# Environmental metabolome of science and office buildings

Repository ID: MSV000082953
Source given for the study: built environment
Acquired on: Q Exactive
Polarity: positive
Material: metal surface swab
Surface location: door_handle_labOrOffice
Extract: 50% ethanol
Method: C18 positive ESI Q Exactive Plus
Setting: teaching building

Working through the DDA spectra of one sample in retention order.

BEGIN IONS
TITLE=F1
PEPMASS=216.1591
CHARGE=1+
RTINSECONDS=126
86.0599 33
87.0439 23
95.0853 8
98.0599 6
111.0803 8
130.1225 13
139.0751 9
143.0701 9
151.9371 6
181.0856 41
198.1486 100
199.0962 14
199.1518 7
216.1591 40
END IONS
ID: Likely formula C11H21NO3 ([M+H]+, ion C11H22NO3+). (p = 0.94).
Peak assignments: 216.1591: C11H22NO3+ (precursor); 198.1486: C11H20NO2+; 143.0701: C7H11O3+; 139.0751: C8H11O2+; 130.1225: C7H16NO+; 111.0803: C7H11O+; 98.0599: C5H8NO+; 95.0853: C7H11+; 87.0439: C4H7O2+; 86.0599: C4H8NO+

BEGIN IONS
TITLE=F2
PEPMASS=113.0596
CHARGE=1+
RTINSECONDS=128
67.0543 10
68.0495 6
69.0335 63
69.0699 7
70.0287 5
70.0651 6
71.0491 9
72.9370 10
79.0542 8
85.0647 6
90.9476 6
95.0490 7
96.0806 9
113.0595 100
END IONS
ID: The ion is C6H9O2+. Possibly formed in the source. (p = 1.00).
Peak assignments: 113.0595: C6H9O2+ (precursor); 95.0490: C6H7O+; 85.0647: C5H9O+; 71.0491: C4H7O+; 69.0699: C5H9+; 69.0335: C4H5O+; 67.0543: C5H7+

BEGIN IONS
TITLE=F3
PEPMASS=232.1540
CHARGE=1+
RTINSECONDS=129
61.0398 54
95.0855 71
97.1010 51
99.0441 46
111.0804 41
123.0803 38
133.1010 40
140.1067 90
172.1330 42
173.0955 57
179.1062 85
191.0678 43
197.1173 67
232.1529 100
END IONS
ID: The ion is C11H22NO4+. (p = 0.99).
Peak assignments: 232.1529: C11H22NO4+ (precursor); 197.1173: C11H17O3+; 179.1062: C11H15O2+; 172.1330: C9H18NO2+; 133.1010: C10H13+; 123.0803: C8H11O+; 111.0804: C7H11O+; 99.0441: C5H7O2+; 97.1010: C7H13+; 95.0855: C7H11+

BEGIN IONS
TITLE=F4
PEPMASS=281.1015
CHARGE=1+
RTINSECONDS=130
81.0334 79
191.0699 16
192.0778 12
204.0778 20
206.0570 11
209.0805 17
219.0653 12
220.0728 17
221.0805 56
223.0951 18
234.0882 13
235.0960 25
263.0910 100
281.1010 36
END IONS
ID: The ion is C14H17O6+. (p = 0.99).
Peak assignments: 281.1010: C14H17O6+ (precursor); 263.0910: C14H15O5+; 235.0960: C13H15O4+; 234.0882: C13H14O4+•; 221.0805: C12H13O4+; 220.0728: C12H12O4+•; 219.0653: C12H11O4+; 209.0805: C11H13O4+; 206.0570: C11H10O4+•; 204.0778: C12H12O3+•; 192.0778: C11H12O3+•; 191.0699: C11H11O3+; 81.0334: C5H5O+

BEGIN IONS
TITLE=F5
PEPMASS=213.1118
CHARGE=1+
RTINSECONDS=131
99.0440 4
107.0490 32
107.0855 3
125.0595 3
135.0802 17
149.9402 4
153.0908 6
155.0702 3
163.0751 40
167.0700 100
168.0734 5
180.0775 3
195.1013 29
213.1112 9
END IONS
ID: The ion is C11H17O4+. Class: Phenols. (p = 1.00).
Peak assignments: 213.1112: C11H17O4+ (precursor); 195.1013: C11H15O3+; 167.0700: C9H11O3+; 163.0751: C10H11O2+; 153.0908: C9H13O2+; 135.0802: C9H11O+; 107.0490: C7H7O+; 99.0440: C5H7O2+

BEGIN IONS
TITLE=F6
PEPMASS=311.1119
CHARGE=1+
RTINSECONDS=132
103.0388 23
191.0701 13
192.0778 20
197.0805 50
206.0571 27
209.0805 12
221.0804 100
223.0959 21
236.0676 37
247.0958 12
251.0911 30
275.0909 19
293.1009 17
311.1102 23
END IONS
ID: The ion is C15H19O7+. (p = 0.99).
Peak assignments: 311.1102: C15H19O7+ (precursor); 293.1009: C15H17O6+; 275.0909: C15H15O5+; 251.0911: C13H15O5+; 247.0958: C14H15O4+; 236.0676: C12H12O5+•; 223.0959: C12H15O4+; 221.0804: C12H13O4+; 209.0805: C11H13O4+; 206.0571: C11H10O4+•; 197.0805: C10H13O4+; 192.0778: C11H12O3+•; 191.0701: C11H11O3+; 103.0388: C4H7O3+

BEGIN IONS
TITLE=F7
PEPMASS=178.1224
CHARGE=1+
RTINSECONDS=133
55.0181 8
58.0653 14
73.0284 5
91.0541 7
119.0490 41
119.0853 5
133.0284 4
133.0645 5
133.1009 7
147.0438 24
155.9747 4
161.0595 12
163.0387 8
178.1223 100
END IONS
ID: The ion is C11H16NO+. (p = 0.94).
Possible structures for C11H16NO [M]+ (probability): trimethyl(phenacyl)azanium, C[N+](C)(C)CC(=O)c1ccccc1 33%; other 67%
Peak assignments: 178.1223: C11H16NO+ (precursor); 133.1009: C10H13+; 133.0645: C9H9O+; 119.0853: C9H11+; 119.0490: C8H7O+; 91.0541: C7H7+; 58.0653: C3H8N+; 55.0181: C3H3O+

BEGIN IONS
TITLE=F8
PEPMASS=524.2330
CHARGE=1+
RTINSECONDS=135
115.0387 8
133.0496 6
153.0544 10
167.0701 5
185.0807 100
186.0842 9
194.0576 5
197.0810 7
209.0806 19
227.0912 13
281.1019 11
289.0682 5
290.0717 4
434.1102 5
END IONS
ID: Likely formula C22H34O13 ([M+NH4]+, ion C22H38NO13+). (p = 0.96).
Peak assignments: 290.0717: C7H16NO11+; 281.1019: C14H17O6+; 227.0912: C11H15O5+; 209.0806: C11H13O4+; 197.0810: C10H13O4+; 185.0807: C9H13O4+; 167.0701: C9H11O3+; 153.0544: C8H9O3+; 133.0496: C5H9O4+; 115.0387: C5H7O3+

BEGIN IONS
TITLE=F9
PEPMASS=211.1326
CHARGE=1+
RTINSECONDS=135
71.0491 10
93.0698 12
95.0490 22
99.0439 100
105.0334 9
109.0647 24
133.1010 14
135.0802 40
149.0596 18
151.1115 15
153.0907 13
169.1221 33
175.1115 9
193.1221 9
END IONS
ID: The ion is C12H19O3+. (p = 1.00).
Peak assignments: 193.1221: C12H17O2+; 175.1115: C12H15O+; 169.1221: C10H17O2+; 153.0907: C9H13O2+; 151.1115: C10H15O+; 149.0596: C9H9O2+; 135.0802: C9H11O+; 133.1010: C10H13+; 109.0647: C7H9O+; 105.0334: C7H5O+; 99.0439: C5H7O2+; 95.0490: C6H7O+; 93.0698: C7H9+; 71.0491: C4H7O+

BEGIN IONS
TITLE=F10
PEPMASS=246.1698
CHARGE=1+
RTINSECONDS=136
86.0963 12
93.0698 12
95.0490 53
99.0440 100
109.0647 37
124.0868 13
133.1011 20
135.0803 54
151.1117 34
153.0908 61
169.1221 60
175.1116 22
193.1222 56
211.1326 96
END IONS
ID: The ion is C12H24NO4+. (p = 1.00).
Peak assignments: 211.1326: C12H19O3+; 193.1222: C12H17O2+; 175.1116: C12H15O+; 169.1221: C10H17O2+; 153.0908: C9H13O2+; 151.1117: C10H15O+; 135.0803: C9H11O+; 133.1011: C10H13+; 109.0647: C7H9O+; 99.0440: C5H7O2+; 95.0490: C6H7O+; 93.0698: C7H9+

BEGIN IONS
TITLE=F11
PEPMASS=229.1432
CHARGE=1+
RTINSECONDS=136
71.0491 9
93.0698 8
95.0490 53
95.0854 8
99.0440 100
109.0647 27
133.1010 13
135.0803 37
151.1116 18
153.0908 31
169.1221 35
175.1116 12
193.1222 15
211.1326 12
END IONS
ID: Likely formula C12H20O4 ([M+H]+, ion C12H21O4+). (p = 0.97).
Peak assignments: 211.1326: C12H19O3+; 193.1222: C12H17O2+; 175.1116: C12H15O+; 169.1221: C10H17O2+; 153.0908: C9H13O2+; 151.1116: C10H15O+; 135.0803: C9H11O+; 133.1010: C10H13+; 109.0647: C7H9O+; 99.0440: C5H7O2+; 95.0854: C7H11+; 95.0490: C6H7O+; 93.0698: C7H9+; 71.0491: C4H7O+

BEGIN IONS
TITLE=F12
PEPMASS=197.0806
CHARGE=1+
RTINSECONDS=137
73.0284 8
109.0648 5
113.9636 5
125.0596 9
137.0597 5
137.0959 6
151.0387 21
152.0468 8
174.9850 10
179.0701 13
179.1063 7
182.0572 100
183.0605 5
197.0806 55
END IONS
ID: The ion is C10H13O4+. (p = 1.00).
Peak assignments: 197.0806: C10H13O4+ (precursor); 182.0572: C9H10O4+•; 179.0701: C10H11O3+; 151.0387: C8H7O3+; 137.0597: C8H9O2+; 125.0596: C7H9O2+; 109.0648: C7H9O+; 73.0284: C3H5O2+

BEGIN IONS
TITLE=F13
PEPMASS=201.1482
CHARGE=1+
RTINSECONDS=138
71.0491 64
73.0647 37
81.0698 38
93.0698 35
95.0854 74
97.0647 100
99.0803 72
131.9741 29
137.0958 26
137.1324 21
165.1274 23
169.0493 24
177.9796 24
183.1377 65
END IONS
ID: The ion is C11H21O3+. (p = 1.00).
Peak assignments: 183.1377: C11H19O2+; 165.1274: C11H17O+; 137.1324: C10H17+; 137.0958: C9H13O+; 99.0803: C6H11O+; 97.0647: C6H9O+; 95.0854: C7H11+; 93.0698: C7H9+; 81.0698: C6H9+; 73.0647: C4H9O+; 71.0491: C4H7O+

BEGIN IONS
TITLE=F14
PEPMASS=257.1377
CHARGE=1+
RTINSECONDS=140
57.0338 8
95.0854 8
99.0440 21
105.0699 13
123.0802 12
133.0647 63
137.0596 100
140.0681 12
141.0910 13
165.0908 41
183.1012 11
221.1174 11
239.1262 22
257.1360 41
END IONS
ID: Tentative composition C13H21O5+. (p = 0.57).
Possible structures for C13H20O5 [M+H]+ (probability): 2-[4-(3-Hydroxypropyl)-2-methoxyphenoxy]-1,3-propanediol, COc1cc(CCCO)ccc1OC(CO)CO 42%; other 58%
Peak assignments: 257.1360: C13H21O5+ (precursor); 221.1174: C13H17O3+; 183.1012: C10H15O3+; 165.0908: C10H13O2+; 141.0910: C8H13O2+; 137.0596: C8H9O2+; 133.0647: C9H9O+; 123.0802: C8H11O+; 105.0699: C8H9+; 99.0440: C5H7O2+; 95.0854: C7H11+; 57.0338: C3H5O+

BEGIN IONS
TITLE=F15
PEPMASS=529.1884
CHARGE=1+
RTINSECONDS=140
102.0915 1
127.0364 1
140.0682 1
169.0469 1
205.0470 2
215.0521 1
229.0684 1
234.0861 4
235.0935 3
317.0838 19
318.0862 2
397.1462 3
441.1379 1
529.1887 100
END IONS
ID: Likely formula C22H34O13 ([M+Na]+, ion C22H34NaO13+). (p = 0.93).
Peak assignments: 529.1887: C22H34NaO13+ (precursor); 441.1379: C20H25O11+; 397.1462: C17H26NaO9+; 317.0838: C11H18NaO9+; 235.0935: C11H16NaO4+; 234.0861: C11H15NaO4+•; 229.0684: C8H14NaO6+; 205.0470: C9H10NaO4+; 127.0364: C4H8NaO3+

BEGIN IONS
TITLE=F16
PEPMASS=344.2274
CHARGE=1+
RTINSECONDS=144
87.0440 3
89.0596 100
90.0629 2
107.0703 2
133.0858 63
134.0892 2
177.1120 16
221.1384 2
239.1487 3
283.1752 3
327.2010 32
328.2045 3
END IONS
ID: [M+NH4]+ of C14H30O8: heptaethylene glycol, OCCOCCOCCOCCOCCOCCOCCO. (p = 0.96).
Possible structures for C14H30O8 [M+NH4]+ (probability): heptaethylene glycol, OCCOCCOCCOCCOCCOCCOCCO 96%; other 4%
Peak assignments: 327.2010: C14H31O8+; 177.1120: C8H17O4+ (*CCOCCOCCOCCO); 133.0858: C6H13O3+ (*CCOCCOCCO); 89.0596: C4H9O2+ (*CCOCCO)

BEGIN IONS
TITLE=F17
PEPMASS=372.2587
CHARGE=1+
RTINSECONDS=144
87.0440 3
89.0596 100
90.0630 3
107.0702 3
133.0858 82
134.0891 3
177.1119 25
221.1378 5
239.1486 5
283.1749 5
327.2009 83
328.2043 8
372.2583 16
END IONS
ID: Likely formula C16H34O8 ([M+NH4]+, ion C16H38NO8+). (p = 0.95).
Possible structures for C16H34O8 [M+NH4]+ (probability): CCOCCOCCOCCOCCOCCOCCOCCO 20%; other 80%
Peak assignments: 372.2583: C16H38NO8+ (precursor); 327.2009: C14H31O8+; 283.1749: C12H27O7+; 239.1486: C10H23O6+; 177.1119: C8H17O4+; 133.0858: C6H13O3+; 89.0596: C4H9O2+

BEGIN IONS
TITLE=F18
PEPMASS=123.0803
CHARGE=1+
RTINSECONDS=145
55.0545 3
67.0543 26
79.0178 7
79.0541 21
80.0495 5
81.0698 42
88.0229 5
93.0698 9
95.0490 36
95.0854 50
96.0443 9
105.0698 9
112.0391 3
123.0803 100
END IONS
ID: The ion is C8H11O+. (p = 1.00).
Peak assignments: 123.0803: C8H11O+ (precursor); 105.0698: C8H9+; 95.0854: C7H11+; 95.0490: C6H7O+; 93.0698: C7H9+; 81.0698: C6H9+; 79.0541: C6H7+; 79.0178: C5H3O+; 67.0543: C5H7+; 55.0545: C4H7+

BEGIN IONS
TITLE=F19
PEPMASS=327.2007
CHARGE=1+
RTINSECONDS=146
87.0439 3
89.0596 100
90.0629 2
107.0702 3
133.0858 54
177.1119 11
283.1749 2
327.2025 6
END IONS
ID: The ion is C14H31O8+. (p = 1.00).
Peak assignments: 327.2025: C14H31O8+ (precursor); 177.1119: C8H17O4+; 133.0858: C6H13O3+; 89.0596: C4H9O2+

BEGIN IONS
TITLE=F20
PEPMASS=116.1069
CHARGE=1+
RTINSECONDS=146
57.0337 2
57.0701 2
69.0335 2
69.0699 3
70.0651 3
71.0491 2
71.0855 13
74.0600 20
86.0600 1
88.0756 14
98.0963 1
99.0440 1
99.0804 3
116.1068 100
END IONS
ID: The ion is C6H14NO+. (p = 1.00).
Peak assignments: 116.1068: C6H14NO+ (precursor); 99.0804: C6H11O+; 98.0963: C6H12N+; 88.0756: C4H10NO+; 86.0600: C4H8NO+; 74.0600: C3H8NO+; 71.0855: C5H11+; 71.0491: C4H7O+; 70.0651: C4H8N+; 69.0699: C5H9+; 57.0701: C4H9+; 57.0337: C3H5O+

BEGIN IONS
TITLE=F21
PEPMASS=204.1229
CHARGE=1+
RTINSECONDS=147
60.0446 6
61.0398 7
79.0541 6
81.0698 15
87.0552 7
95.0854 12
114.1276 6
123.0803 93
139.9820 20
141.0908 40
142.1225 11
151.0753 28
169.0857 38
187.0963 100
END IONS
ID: The ion is C9H18NO4+. (p = 1.00).
Peak assignments: 187.0963: C9H15O4+; 169.0857: C9H13O3+; 151.0753: C9H11O2+; 141.0908: C8H13O2+; 123.0803: C8H11O+; 95.0854: C7H11+; 81.0698: C6H9+; 79.0541: C6H7+

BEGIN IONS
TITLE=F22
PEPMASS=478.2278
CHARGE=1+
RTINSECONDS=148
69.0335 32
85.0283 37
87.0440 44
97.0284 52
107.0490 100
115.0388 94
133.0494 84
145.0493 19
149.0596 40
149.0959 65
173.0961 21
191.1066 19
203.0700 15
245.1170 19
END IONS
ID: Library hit: CC(CCc1ccc(O)cc1)OC1OC(COC2OCC(O)(CO)C2O)C(O)C(O)C1O; C21H32O11; [M+NH4]+. Regioisomers cannot be ruled out by MS2.
Peak assignments: 245.1170: C15H17O3+; 203.0700: C12H11O3+; 191.1066: C12H15O2+; 173.0961: C12H13O+; 149.0959: C10H13O+; 149.0596: C9H9O2+; 145.0493: C6H9O4+; 133.0494: C5H9O4+; 115.0388: C5H7O3+; 107.0490: C7H7O+; 97.0284: C5H5O2+; 87.0440: C4H7O2+; 85.0283: C4H5O2+; 69.0335: C4H5O+

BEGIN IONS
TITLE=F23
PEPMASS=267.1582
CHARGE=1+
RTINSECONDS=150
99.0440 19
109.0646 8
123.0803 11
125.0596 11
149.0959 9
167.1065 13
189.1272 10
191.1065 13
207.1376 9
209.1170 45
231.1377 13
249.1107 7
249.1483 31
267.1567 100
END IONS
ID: Unknown.

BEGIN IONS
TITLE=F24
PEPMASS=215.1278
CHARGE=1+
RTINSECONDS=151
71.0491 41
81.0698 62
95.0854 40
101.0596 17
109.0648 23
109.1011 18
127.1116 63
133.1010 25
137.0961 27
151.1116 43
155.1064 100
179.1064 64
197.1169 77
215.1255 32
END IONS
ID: The ion is C11H19O4+. (p = 1.00).
Peak assignments: 215.1255: C11H19O4+ (precursor); 197.1169: C11H17O3+; 179.1064: C11H15O2+; 155.1064: C9H15O2+; 151.1116: C10H15O+; 137.0961: C9H13O+; 133.1010: C10H13+; 127.1116: C8H15O+; 109.1011: C8H13+; 109.0648: C7H9O+; 101.0596: C5H9O2+; 95.0854: C7H11+; 81.0698: C6H9+; 71.0491: C4H7O+

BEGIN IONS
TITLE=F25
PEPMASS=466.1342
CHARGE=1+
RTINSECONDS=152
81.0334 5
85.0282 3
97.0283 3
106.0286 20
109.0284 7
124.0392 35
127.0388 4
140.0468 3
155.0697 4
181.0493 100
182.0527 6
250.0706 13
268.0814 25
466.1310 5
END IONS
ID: The ion is C21H24NO11+. (p = 1.00).
Peak assignments: 466.1310: C21H24NO11+ (precursor); 268.0814: C12H14NO6+; 250.0706: C12H12NO5+; 181.0493: C9H9O4+; 124.0392: C6H6NO2+; 109.0284: C6H5O2+; 106.0286: C6H4NO+; 81.0334: C5H5O+

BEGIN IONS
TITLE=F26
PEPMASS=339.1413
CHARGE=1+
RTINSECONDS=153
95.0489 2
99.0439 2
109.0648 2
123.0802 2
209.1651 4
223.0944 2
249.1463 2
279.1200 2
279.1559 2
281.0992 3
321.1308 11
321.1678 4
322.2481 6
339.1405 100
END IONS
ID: Likely formula C15H24O7 ([M+Na]+, ion C15H24NaO7+). (p = 0.94).
Peak assignments: 339.1405: C15H24NaO7+ (precursor); 321.1308: C15H22NaO6+; 281.0992: C12H18NaO6+; 279.1200: C13H20NaO5+; 249.1463: C13H22NaO3+; 223.0944: C10H16NaO4+; 123.0802: C8H11O+; 109.0648: C7H9O+; 99.0439: C5H7O2+; 95.0489: C6H7O+

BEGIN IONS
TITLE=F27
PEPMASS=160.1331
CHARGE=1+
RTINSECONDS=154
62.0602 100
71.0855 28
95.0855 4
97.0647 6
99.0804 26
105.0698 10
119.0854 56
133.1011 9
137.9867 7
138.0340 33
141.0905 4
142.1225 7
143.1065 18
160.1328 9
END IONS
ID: The ion is C8H18NO2+. (p = 1.00).
Peak assignments: 160.1328: C8H18NO2+ (precursor); 143.1065: C8H15O2+; 142.1225: C8H16NO+; 99.0804: C6H11O+; 97.0647: C6H9O+; 71.0855: C5H11+; 62.0602: C2H8NO+

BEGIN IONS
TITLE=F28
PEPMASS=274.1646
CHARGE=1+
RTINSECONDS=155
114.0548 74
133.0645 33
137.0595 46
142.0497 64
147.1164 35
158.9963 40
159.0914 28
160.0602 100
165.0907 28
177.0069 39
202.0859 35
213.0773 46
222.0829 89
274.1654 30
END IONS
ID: The ion is C13H24NO5+. (p = 0.93).
Peak assignments: 274.1654: C13H24NO5+ (precursor); 165.0907: C10H13O2+; 160.0602: C6H10NO4+; 147.1164: C11H15+; 137.0595: C8H9O2+; 133.0645: C9H9O+

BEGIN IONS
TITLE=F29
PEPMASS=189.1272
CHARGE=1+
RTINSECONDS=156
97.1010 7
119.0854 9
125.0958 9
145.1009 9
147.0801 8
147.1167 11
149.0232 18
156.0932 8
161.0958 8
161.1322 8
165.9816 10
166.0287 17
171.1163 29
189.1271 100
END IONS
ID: The ion is C13H17O+. (p = 0.99).
Peak assignments: 189.1271: C13H17O+ (precursor); 171.1163: C13H15+; 161.1322: C12H17+; 161.0958: C11H13O+; 156.0932: C12H12+•; 147.1167: C11H15+; 147.0801: C10H11O+; 145.1009: C11H13+; 125.0958: C8H13O+; 119.0854: C9H11+; 97.1010: C7H13+

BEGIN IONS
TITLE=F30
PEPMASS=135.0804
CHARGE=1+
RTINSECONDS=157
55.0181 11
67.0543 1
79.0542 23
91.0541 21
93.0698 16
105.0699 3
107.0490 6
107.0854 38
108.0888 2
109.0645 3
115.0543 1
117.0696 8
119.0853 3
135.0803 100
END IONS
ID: The ion is C9H11O+. (p = 1.00).
Peak assignments: 135.0803: C9H11O+ (precursor); 117.0696: C9H9+; 109.0645: C7H9O+; 107.0854: C8H11+; 107.0490: C7H7O+; 105.0699: C8H9+; 93.0698: C7H9+; 91.0541: C7H7+; 79.0542: C6H7+; 55.0181: C3H3O+

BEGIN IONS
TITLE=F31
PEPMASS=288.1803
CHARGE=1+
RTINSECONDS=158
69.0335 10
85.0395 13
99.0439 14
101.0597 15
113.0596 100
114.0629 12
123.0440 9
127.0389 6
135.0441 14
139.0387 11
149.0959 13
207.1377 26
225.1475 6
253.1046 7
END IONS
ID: Likely formula C14H22O5 ([M+NH4]+, ion C14H26NO5+). (p = 0.97).
Peak assignments: 225.1475: C13H21O3+; 207.1377: C13H19O2+; 149.0959: C10H13O+; 139.0387: C7H7O3+; 135.0441: C8H7O2+; 127.0389: C6H7O3+; 123.0440: C7H7O2+; 113.0596: C6H9O2+; 101.0597: C5H9O2+; 99.0439: C5H7O2+; 69.0335: C4H5O+

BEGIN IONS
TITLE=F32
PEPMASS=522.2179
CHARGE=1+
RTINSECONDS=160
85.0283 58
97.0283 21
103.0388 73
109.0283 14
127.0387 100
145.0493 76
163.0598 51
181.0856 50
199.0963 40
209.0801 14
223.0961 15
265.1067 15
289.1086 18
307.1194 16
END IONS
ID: Likely formula C22H32O13 ([M+NH4]+, ion C22H36NO13+). (p = 0.99).
Peak assignments: 265.1067: C14H17O5+; 223.0961: C12H15O4+; 209.0801: C11H13O4+; 199.0963: C10H15O4+; 181.0856: C10H13O3+; 163.0598: C6H11O5+; 145.0493: C6H9O4+; 127.0387: C6H7O3+; 109.0283: C6H5O2+; 103.0388: C4H7O3+; 97.0283: C5H5O2+; 85.0283: C4H5O2+

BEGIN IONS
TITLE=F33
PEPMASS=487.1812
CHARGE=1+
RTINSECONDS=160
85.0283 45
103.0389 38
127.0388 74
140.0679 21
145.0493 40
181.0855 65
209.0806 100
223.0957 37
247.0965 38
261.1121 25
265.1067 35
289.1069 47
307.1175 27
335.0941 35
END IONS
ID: The ion is C22H31O12+. (p = 0.98).
Peak assignments: 307.1175: C16H19O6+; 289.1069: C16H17O5+; 265.1067: C14H17O5+; 261.1121: C15H17O4+; 247.0965: C14H15O4+; 223.0957: C12H15O4+; 209.0806: C11H13O4+; 181.0855: C10H13O3+; 145.0493: C6H9O4+; 127.0388: C6H7O3+; 103.0389: C4H7O3+; 85.0283: C4H5O2+
